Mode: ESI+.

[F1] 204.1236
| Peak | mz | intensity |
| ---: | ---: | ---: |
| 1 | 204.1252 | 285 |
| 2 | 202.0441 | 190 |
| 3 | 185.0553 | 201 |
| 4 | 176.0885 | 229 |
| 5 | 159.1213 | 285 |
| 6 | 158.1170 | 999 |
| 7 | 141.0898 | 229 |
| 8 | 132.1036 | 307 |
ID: Composition C9H18NO4+; not identified further. Class: Carboxylic acids and derivatives. It comes off at 168 s.

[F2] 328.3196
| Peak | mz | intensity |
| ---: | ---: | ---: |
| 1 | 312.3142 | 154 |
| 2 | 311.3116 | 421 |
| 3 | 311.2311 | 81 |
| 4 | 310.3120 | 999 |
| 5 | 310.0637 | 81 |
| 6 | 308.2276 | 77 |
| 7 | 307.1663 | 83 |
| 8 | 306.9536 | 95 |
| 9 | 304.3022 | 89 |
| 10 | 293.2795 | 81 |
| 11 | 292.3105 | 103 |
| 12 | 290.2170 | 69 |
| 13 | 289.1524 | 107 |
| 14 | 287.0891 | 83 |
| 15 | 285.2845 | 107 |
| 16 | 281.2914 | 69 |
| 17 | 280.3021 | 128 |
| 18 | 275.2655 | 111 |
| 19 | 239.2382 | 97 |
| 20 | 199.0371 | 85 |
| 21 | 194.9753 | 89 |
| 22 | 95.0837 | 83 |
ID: Composition C20H42NO2+; not identified further. It comes off at 368 s.
Structure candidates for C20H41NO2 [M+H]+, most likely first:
NAE 18:0, CCCCCCCCCCCCCCCCCC(=O)NCCO: 0.10
N,N-Dimethylsphingosine, CCCCCCCCCCCCCC=CC(O)C(CO)N(C)C: 0.09
6-(tetradecylamino)hexanoic acid, CCCCCCCCCCCCCCNCCCCCC(=O)O: 0.04
none of these: 0.77

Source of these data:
Sample origin: Homo sapiens
MS platform: maXis
Study design: Skin swab samples were collected from 17 facial spots of one volunteer every day for 10 days to map the skin surface chemistry over time. Beauty products used by the subject were also analysed to relate skin molecules to product exposure.
Preparation in this study: Skin swabs extracted in 50% ethanol, analysed by LC-MS/MS on a Bruker maXis qTOF.
Material: facial skin swab
Time: day 6
Project: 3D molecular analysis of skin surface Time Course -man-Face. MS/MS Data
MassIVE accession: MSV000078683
